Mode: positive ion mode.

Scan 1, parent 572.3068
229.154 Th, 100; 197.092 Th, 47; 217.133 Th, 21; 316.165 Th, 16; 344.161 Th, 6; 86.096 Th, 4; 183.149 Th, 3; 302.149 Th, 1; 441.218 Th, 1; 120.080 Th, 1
Ion C29H42N5O7+, likely [M+H]+ of C29H41N5O7; structure open. Retention time: 3.0 min.
Assigned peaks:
  316.165 = C17H22N3O3+
  229.154 = C11H21N2O3+
  217.133 = C13H17N2O+
  197.092 = C9H13N2O3+
  86.096 = C5H12N+

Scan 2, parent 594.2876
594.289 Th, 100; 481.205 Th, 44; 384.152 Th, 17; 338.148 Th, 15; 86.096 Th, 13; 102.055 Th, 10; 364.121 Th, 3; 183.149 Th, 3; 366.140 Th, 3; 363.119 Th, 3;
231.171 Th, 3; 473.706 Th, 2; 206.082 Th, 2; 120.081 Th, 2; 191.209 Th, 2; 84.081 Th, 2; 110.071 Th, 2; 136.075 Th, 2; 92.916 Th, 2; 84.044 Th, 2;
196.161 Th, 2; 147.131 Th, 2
Ion C29H41N5NaO7+, likely [M+Na]+ of C29H41N5O7; structure open. Retention time: 3.0 min.
Assigned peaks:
  594.289 = C29H41N5NaO7+ (precursor)
  364.121 = C13H19N5NaO6+
  183.149 = C10H19N2O+
  136.075 = C8H10NO+
  120.081 = C8H10N+
  110.071 = C5H8N3+
  102.055 = C4H8NO2+
  86.096 = C5H12N+
  84.081 = C5H10N+
  84.044 = C4H6NO+

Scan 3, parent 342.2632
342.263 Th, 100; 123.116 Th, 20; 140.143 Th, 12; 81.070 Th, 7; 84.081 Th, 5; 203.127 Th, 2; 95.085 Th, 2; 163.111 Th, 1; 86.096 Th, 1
Composition C19H36NO4+; not identified further. Retention time: 3.0 min.
Assigned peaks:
  342.263 = C19H36NO4+ (precursor)
  203.127 = C10H19O4+
  140.143 = C9H18N+
  123.116 = C9H15+
  95.085 = C7H11+
  84.081 = C5H10N+
  81.070 = C6H9+

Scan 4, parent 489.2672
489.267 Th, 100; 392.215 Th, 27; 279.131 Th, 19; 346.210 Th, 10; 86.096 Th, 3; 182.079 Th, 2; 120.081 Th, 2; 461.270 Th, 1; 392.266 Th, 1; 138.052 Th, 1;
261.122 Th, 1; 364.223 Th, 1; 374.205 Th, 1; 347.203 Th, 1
Ion C23H38N4NaO6+, likely [M+Na]+ of C23H38N4O6; structure open. Retention time: 3.0 min.
Assigned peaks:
  489.267 = C23H38N4NaO6+ (precursor)
  182.079 = C7H13NNaO3+
  120.081 = C8H10N+
  86.096 = C5H12N+

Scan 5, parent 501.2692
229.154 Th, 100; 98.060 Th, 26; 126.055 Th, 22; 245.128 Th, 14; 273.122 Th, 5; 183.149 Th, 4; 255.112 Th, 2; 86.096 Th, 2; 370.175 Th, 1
Composition C26H37N4O6+; not identified further. Retention time: 3.0 min.
Assigned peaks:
  273.122 = C15H17N2O3+
  245.128 = C14H17N2O2+
  229.154 = C11H21N2O3+
  183.149 = C10H19N2O+
  126.055 = C6H8NO2+
  98.060 = C5H8NO+

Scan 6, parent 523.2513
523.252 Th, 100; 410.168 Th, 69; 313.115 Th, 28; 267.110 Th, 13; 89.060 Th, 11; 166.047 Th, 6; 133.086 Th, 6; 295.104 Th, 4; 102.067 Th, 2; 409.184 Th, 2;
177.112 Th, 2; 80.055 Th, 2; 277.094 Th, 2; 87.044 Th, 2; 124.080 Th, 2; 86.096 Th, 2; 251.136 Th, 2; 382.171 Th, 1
Ion C26H36N4NaO6+, likely [M+Na]+ of C26H36N4O6; structure open. Another ion of the same compound would help confirm this. Retention time: 3.1 min.
Assigned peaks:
  523.252 = C26H36N4NaO6+ (precursor)
  267.110 = C14H16N2NaO2+
  166.047 = C6H9NNaO3+

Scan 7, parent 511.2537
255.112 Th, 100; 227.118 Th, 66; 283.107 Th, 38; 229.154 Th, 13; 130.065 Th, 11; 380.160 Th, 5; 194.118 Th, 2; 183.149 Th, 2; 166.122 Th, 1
Ion C27H35N4O6+, likely [M+H]+ of C27H34N4O6; structure open. Retention time: 3.2 min.
Assigned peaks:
  380.160 = C21H22N3O4+
  283.107 = C16H15N2O3+
  255.112 = C15H15N2O2+
  229.154 = C11H21N2O3+
  227.118 = C14H15N2O+
  130.065 = C9H8N+

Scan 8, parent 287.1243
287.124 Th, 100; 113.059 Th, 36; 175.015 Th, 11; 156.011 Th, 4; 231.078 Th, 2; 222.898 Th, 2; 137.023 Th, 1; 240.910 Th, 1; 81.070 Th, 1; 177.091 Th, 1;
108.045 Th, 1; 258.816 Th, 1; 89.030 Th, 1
Ion C15H20NaO4+, likely [M+Na]+ of C15H20O4; structure open. Retention time: 3.5 min.
Assigned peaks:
  287.124 = C15H20NaO4+ (precursor)
  113.059 = C6H9O2+

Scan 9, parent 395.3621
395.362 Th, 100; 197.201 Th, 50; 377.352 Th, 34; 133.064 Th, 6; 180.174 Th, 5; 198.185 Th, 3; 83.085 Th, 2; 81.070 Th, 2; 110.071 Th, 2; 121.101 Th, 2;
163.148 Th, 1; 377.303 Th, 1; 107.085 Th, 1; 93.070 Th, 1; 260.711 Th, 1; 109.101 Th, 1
Tentative composition C24H47N2O2+. Retention time: 4.8 min.
Assigned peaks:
  395.362 = C24H47N2O2+ (precursor)
  377.352 = C24H45N2O+
  198.185 = C12H24NO+
  197.201 = C12H25N2+
  180.174 = C12H22N+
  133.064 = C9H9O+

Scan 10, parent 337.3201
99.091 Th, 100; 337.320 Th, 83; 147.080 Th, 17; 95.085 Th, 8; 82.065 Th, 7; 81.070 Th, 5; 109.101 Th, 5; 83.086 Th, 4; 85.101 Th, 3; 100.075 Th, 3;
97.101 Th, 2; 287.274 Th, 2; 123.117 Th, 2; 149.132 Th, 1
Composition C21H41N2O+; not identified further. Retention time: 6.4 min.
Assigned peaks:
  337.320 = C21H41N2O+ (precursor)
  147.080 = C10H11O+
  109.101 = C8H13+
  99.091 = C5H11N2+
  95.085 = C7H11+
  82.065 = C5H8N+
  81.070 = C6H9+

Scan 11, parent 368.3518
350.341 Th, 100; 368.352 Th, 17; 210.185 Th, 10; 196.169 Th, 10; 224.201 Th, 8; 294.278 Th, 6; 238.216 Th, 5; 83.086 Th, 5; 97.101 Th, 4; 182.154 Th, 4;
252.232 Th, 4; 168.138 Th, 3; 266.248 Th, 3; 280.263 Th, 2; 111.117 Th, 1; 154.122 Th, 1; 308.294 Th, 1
Ion C23H46NO2+, likely [M+H]+ of C23H45NO2; structure open. Retention time: 7.0 min.
Assigned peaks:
  368.352 = C23H46NO2+ (precursor)
  350.341 = C23H44NO+
  294.278 = C19H36NO+
  238.216 = C15H28NO+
  224.201 = C14H26NO+
  210.185 = C13H24NO+
  196.169 = C12H22NO+
  83.086 = C6H11+

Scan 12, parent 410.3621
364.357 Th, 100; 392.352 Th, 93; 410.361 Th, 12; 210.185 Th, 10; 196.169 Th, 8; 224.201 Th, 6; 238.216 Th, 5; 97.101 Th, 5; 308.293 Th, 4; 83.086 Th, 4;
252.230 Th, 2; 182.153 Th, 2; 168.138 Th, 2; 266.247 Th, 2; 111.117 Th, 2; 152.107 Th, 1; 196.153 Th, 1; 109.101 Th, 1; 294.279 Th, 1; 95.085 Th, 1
Ion C25H48NO3+, likely [M+H]+ of C25H47NO3; structure open. Retention time: 7.1 min.
Assigned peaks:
  410.361 = C25H48NO3+ (precursor)
  392.352 = C25H46NO2+
  364.357 = C24H46NO+
  308.293 = C20H38NO+
  238.216 = C15H28NO+
  224.201 = C14H26NO+
  210.185 = C13H24NO+
  196.169 = C12H22NO+
  97.101 = C7H13+

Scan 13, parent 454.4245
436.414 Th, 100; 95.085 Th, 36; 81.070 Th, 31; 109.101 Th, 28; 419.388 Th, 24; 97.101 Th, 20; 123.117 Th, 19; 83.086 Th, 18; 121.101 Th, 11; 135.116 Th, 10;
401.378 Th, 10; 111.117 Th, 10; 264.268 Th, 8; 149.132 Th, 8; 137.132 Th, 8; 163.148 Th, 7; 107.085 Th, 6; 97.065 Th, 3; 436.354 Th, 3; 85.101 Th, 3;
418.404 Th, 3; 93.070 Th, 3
Ion C28H56NO3+, likely [M+H]+ of C28H55NO3; structure open. Class: Fatty Acyls. Retention time: 7.3 min.
Assigned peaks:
  436.414 = C28H54NO2+
  419.388 = C28H51O2+
  401.378 = C28H49O+
  264.268 = C18H34N+
  163.148 = C12H19+
  149.132 = C11H17+
  137.132 = C10H17+
  135.116 = C10H15+
  123.117 = C9H15+
  121.101 = C9H13+
  111.117 = C8H15+
  109.101 = C8H13+
  107.085 = C8H11+
  97.101 = C7H13+
  95.085 = C7H11+
  83.086 = C6H11+
  81.070 = C6H9+

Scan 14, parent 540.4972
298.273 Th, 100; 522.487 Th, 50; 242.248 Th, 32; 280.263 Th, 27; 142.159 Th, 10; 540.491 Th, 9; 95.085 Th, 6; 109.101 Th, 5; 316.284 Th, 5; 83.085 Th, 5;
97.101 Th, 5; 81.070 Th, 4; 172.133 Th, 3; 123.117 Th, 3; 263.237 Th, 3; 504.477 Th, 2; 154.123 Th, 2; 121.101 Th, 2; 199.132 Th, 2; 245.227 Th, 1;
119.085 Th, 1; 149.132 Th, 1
Composition C33H66NO4+; not identified further. Class: Sphingolipids. Retention time: 7.3 min.
Assigned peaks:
  522.487 = C33H64NO3+
  316.284 = C18H38NO3+
  298.273 = C18H36NO2+
  280.263 = C18H34NO+
  242.248 = C15H32NO+
  142.159 = C9H20N+
  109.101 = C8H13+
  97.101 = C7H13+
  95.085 = C7H11+
  83.085 = C6H11+

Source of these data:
Source: Homo sapiens
Acquired on: Q Exactive
Study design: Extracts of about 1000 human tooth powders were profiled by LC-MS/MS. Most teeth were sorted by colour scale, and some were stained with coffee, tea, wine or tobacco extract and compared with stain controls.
Extract: methanol-water (1:1)
Clinical group: no disease reported
Method: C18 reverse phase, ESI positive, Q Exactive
Material: tooth powder
Project: phase2 1000 teeth
Repository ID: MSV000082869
